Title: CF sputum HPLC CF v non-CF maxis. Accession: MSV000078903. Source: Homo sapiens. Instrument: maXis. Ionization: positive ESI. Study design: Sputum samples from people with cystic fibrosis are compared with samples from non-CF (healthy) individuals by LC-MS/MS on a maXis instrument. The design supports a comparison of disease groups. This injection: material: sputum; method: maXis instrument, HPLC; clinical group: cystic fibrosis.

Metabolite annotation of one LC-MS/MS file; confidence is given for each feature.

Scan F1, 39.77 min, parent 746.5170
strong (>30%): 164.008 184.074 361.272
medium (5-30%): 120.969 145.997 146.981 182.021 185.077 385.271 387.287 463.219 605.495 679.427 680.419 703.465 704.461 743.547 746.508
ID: Composition C41H74NNaO7P+; not identified further. Class: Glycerophospholipids. Another ion of the same compound would help confirm this. Confidence 0.91.
Peak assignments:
  120.969 C2H2O4P+
  145.997 C2H6NNaO3P+
  146.981 C2H5NaO4P+
  463.219 C23H37NaO6P+
  703.465 C39H69NaO7P+ (loss of C2H5N)
  704.461 C38H68NNaO7P+ (loss of C3H6)
  746.508 precursor

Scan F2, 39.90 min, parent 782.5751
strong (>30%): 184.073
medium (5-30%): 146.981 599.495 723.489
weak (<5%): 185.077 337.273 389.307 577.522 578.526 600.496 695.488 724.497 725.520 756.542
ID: Composition C42H82NNaO8P+; not identified further. Class: Glycerophospholipids. Confidence 0.97.
Peak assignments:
  146.981 C2H5NaO4P+
  723.489 C39H73NaO8P+ (loss of C3H9N)

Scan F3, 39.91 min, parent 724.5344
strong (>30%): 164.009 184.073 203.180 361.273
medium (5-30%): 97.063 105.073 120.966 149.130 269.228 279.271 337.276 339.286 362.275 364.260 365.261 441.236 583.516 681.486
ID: Composition C41H75NO7P+; not identified further. Class: Glycerophospholipids. Confidence 1.00.
Peak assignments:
  97.063 C6H9O+
  120.966 C2H2O4P+
  164.009 C4H7NO4P+
  184.073 C5H15NO4P+
  203.180 C15H23+
  269.228 C20H29+
  339.286 C21H39O3+
  361.273 C23H37O3+
  441.236 C23H38O6P+
  583.516 C36H72O3P+
  681.486 C39H70O7P+ (loss of C2H5N)

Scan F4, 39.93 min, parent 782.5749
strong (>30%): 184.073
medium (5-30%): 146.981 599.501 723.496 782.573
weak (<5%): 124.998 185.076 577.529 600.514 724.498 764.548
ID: Composition C42H82NNaO8P+; not identified further. Class: Glycerophospholipids. Confidence 0.97.
Peak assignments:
  146.981 C2H5NaO4P+
  723.496 C39H73NaO8P+ (loss of C3H9N)
  782.573 precursor

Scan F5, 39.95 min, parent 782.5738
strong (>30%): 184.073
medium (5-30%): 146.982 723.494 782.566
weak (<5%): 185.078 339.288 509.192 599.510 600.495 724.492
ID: Composition C42H82NNaO8P+; not identified further. Confidence 0.97.
Peak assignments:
  723.494 C39H73NaO8P+ (loss of C3H9N)
  724.492 C38H72NNaO8P+ (loss of C4H10)
  782.566 precursor

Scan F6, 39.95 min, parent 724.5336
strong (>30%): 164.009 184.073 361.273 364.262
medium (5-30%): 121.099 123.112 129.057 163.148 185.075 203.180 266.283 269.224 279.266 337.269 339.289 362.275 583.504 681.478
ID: Ion C41H75NO7P+, likely [M+H]+ of C41H74NO7P; structure open. Class: Glycerophospholipids. Confidence 0.96.
Peak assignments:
  121.099 C9H13+
  163.148 C12H19+
  164.009 C4H7NO4P+
  203.180 C15H23+
  266.283 C18H36N+
  269.224 C20H29+
  279.266 C19H35O+
  337.269 C21H37O3+
  339.289 C21H39O3+
  361.273 C23H37O3+
  583.504 C39H67O3+
  681.478 C39H70O7P+ (loss of C2H5N)

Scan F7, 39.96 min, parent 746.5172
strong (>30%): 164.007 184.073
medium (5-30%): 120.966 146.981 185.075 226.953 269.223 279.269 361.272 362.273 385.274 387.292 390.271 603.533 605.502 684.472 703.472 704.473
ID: Composition C41H74NNaO7P+; not identified further. Another ion of the same compound would help confirm this. Confidence 0.93.
Peak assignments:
  120.966 C2H2O4P+
  146.981 C2H5NaO4P+
  164.007 C2H8NNaO4P+
  279.269 C19H35O+
  703.472 C39H69NaO7P+ (loss of C2H5N)

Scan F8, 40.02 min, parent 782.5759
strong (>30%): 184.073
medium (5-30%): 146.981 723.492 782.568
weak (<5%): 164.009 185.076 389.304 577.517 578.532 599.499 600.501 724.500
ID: Composition C42H82NNaO8P+; not identified further. Class: Glycerophospholipids. Confidence 0.97.
Peak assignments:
  146.981 C2H5NaO4P+
  723.492 C39H73NaO8P+ (loss of C3H9N)
  782.568 precursor

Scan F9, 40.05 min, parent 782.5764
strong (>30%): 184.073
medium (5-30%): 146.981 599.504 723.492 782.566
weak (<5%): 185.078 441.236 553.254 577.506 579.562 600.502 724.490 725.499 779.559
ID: Composition C42H82NNaO8P+; not identified further. Class: Glycerophospholipids. Confidence 0.97.
Peak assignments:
  146.981 C2H5NaO4P+
  723.492 C39H73NaO8P+ (loss of C3H9N)
  724.490 C38H72NNaO8P+ (loss of C4H10)
  782.566 precursor

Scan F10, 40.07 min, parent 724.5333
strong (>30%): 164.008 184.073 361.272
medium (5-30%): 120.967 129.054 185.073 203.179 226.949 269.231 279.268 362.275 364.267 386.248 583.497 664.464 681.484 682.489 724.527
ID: Ion C41H75NO7P+, likely [M+H]+ of C41H74NO7P; structure open. Class: Glycerophospholipids. Confidence 0.96.
Peak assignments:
  120.967 C2H2O4P+
  129.054 C6H9O3+
  164.008 C4H7NO4P+
  203.179 C15H23+
  279.268 C19H35O+
  361.272 C23H37O3+
  664.464 C38H67NO6P+ (loss of C3H8O)
  681.484 C39H70O7P+ (loss of C2H5N)
  724.527 precursor

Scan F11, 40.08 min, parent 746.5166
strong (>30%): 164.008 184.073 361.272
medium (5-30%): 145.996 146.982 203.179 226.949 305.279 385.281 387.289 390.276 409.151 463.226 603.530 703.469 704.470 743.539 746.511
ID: Composition C41H74NNaO7P+; not identified further. Class: Glycerophospholipids. Another ion of the same compound would help confirm this. Confidence 0.93.
Peak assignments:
  145.996 C2H6NNaO3P+
  146.982 C2H5NaO4P+
  203.179 C15H23+
  463.226 C23H37NaO6P+
  703.469 C39H69NaO7P+ (loss of C2H5N)
  746.511 precursor

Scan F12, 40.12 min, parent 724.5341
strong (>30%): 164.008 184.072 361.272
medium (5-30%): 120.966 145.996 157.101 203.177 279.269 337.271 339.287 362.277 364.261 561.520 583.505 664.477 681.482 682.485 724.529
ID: Ion C41H75NO7P+, likely [M+H]+ of C41H74NO7P; structure open. Class: Glycerophospholipids. Confidence 0.96.
Peak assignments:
  120.966 C2H2O4P+
  157.101 C12H13+
  184.072 C5H15NO4P+
  203.177 C15H23+
  279.269 C19H35O+
  337.271 C21H37O3+
  339.287 C21H39O3+
  361.272 C23H37O3+
  583.505 C39H67O3+
  681.482 C39H70O7P+ (loss of C2H5N)
  682.485 C38H69NO7P+ (loss of C3H6)
  724.529 precursor

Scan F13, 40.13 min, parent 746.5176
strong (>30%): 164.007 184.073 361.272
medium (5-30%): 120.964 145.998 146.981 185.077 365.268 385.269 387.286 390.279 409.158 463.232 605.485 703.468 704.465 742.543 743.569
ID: Composition C41H74NNaO7P+; not identified further. Class: Glycerophospholipids. Another ion of the same compound would help confirm this. Confidence 0.90.
Peak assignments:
  146.981 C2H5NaO4P+
  164.007 C2H8NNaO4P+
  605.485 C39H66NaO3+
  703.468 C39H69NaO7P+ (loss of C2H5N)
  704.465 C38H68NNaO7P+ (loss of C3H6)

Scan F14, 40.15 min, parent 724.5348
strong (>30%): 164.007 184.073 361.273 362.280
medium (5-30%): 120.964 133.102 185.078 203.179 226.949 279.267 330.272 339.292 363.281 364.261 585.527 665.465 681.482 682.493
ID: Ion C41H75NO7P+, likely [M+H]+ of C41H74NO7P; structure open. Confidence 0.96.
Peak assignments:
  133.102 C10H13+
  203.179 C15H23+
  279.267 C19H35O+
  361.273 C23H37O3+
  585.527 C39H69O3+
  681.482 C39H70O7P+ (loss of C2H5N)

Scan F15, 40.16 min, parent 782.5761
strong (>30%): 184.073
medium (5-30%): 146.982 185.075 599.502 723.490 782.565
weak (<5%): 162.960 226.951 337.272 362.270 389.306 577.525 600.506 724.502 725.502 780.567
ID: Composition C42H82NNaO8P+; not identified further. Confidence 0.97.
Peak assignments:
  723.490 C39H73NaO8P+ (loss of C3H9N)
  782.565 precursor

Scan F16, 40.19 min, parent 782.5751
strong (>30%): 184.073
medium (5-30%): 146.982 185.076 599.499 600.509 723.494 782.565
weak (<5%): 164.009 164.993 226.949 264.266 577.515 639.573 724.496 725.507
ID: Composition C42H82NNaO8P+; not identified further. Confidence 0.97.
Peak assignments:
  146.982 C2H5NaO4P+
  723.494 C39H73NaO8P+ (loss of C3H9N)
  782.565 precursor

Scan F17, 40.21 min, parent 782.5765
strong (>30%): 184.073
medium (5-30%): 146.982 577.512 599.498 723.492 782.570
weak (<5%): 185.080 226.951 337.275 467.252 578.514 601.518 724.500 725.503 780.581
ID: Composition C42H82NNaO8P+; not identified further. Class: Glycerophospholipids. Confidence 0.97.
Peak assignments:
  723.492 C39H73NaO8P+ (loss of C3H9N)
  782.570 precursor

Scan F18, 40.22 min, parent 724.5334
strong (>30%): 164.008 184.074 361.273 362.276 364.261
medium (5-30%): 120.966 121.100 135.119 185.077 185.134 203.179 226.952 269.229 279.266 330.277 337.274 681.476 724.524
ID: Composition C41H75NO7P+; not identified further. Class: Glycerophospholipids. Confidence 1.00.
Peak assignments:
  121.100 C9H13+
  185.134 C14H17+
  203.179 C15H23+
  279.266 C19H35O+
  330.277 C22H36NO+
  337.274 C21H37O3+
  361.273 C23H37O3+
  681.476 C39H70O7P+ (loss of C2H5N)
  724.524 precursor

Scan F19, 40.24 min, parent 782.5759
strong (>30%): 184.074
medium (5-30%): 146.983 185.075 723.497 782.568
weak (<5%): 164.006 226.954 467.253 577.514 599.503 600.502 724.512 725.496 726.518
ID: Composition C42H82NNaO8P+; not identified further. Class: Glycerophospholipids. Confidence 0.97.
Peak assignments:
  146.983 C4H4O4P+
  723.497 C39H73NaO8P+ (loss of C3H9N)
  782.568 precursor

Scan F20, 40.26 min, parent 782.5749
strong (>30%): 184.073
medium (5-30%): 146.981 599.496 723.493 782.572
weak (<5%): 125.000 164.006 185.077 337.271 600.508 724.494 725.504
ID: Composition C42H82NNaO8P+; not identified further. Class: Glycerophospholipids. Confidence 0.97.
Peak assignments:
  146.981 C2H5NaO4P+
  723.493 C39H73NaO8P+ (loss of C3H9N)
  724.494 C38H72NNaO8P+ (loss of C4H10)
  782.572 precursor

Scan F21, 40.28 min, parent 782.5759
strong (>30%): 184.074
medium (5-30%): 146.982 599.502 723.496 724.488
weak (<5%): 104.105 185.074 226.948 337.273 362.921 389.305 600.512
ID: Composition C42H82NNaO8P+; not identified further. Class: Glycerophospholipids. Confidence 0.97.
Peak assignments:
  723.496 C39H73NaO8P+ (loss of C3H9N)
  724.488 C38H72NNaO8P+ (loss of C4H10)

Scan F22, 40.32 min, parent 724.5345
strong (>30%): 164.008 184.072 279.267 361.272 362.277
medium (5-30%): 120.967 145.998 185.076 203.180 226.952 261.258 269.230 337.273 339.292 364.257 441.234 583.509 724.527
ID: Composition C41H75NO7P+; not identified further. Class: Glycerophospholipids. Confidence 1.00.
Peak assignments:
  120.967 C2H2O4P+
  184.072 C5H15NO4P+
  203.180 C15H23+
  261.258 C19H33+
  279.267 C19H35O+
  337.273 C21H37O3+
  361.272 C23H37O3+
  362.277 C19H41NO3P+
  364.257 C18H39NO4P+
  441.234 C23H38O6P+
  583.509 C39H67O3+
  724.527 precursor

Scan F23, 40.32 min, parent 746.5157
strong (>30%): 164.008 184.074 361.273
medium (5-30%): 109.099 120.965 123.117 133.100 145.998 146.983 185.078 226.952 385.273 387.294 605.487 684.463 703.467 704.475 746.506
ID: Composition C41H74NNaO7P+; not identified further. Another ion of the same compound would help confirm this. Confidence 0.92.
Peak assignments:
  123.117 C9H15+
  387.294 C20H45NaO3P+
  605.487 C39H66NaO3+
  684.463 C39H68NNaO5P+ (loss of C2H6O2)
  703.467 C39H69NaO7P+ (loss of C2H5N)
  746.506 precursor

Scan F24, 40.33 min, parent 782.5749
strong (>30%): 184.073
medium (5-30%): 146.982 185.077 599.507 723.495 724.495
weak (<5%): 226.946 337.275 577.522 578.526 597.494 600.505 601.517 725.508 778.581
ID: Composition C42H82NNaO8P+; not identified further. Class: Glycerophospholipids. Confidence 0.97.
Peak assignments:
  723.495 C39H73NaO8P+ (loss of C3H9N)

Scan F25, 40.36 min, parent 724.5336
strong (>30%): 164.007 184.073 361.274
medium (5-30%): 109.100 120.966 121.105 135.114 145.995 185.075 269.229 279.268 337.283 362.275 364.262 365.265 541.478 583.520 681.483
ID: Composition C41H75NO7P+; not identified further. Class: Glycerophospholipids. Confidence 1.00.
Peak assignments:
  109.100 C8H13+
  279.268 C19H35O+
  337.283 C18H42O3P+
  361.274 C23H37O3+
  583.520 C36H72O3P+
  681.483 C39H70O7P+ (loss of C2H5N)

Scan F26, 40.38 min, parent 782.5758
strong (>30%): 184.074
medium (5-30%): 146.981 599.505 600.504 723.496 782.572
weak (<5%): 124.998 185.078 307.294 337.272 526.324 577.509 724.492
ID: Composition C42H82NNaO8P+; not identified further. Class: Glycerophospholipids. Confidence 0.97.
Peak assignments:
  146.981 C2H5NaO4P+
  723.496 C39H73NaO8P+ (loss of C3H9N)
  782.572 precursor

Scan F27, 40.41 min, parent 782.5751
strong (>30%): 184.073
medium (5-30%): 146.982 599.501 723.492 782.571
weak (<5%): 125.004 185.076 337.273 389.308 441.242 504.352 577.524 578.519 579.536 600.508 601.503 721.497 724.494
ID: Composition C42H82NNaO8P+; not identified further. Confidence 0.97.
Peak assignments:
  723.492 C39H73NaO8P+ (loss of C3H9N)
  782.571 precursor

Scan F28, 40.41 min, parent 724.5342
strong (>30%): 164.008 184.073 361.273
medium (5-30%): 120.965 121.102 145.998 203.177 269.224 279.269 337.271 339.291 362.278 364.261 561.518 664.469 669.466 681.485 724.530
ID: Ion C41H75NO7P+, likely [M+H]+ of C41H74NO7P; structure open. Confidence 0.97.
Peak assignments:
  121.102 C9H13+
  145.998 C4H5NO3P+
  203.177 C15H23+
  269.224 C20H29+
  279.269 C19H35O+
  337.271 C21H37O3+
  361.273 C23H37O3+
  664.469 C38H67NO6P+ (loss of C3H8O)
  681.485 C39H70O7P+ (loss of C2H5N)
  724.530 precursor

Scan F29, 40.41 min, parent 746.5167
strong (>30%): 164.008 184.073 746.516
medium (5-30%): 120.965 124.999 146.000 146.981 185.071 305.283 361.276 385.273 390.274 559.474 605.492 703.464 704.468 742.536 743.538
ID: Composition C41H74NNaO7P+; not identified further. Class: Glycerophospholipids. Another ion of the same compound would help confirm this. Confidence 0.93.
Peak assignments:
  146.000 C4H5NO3P+
  146.981 C2H5NaO4P+
  164.008 C2H8NNaO4P+
  703.464 C39H69NaO7P+ (loss of C2H5N)
  704.468 C38H68NNaO7P+ (loss of C3H6)
  746.516 precursor
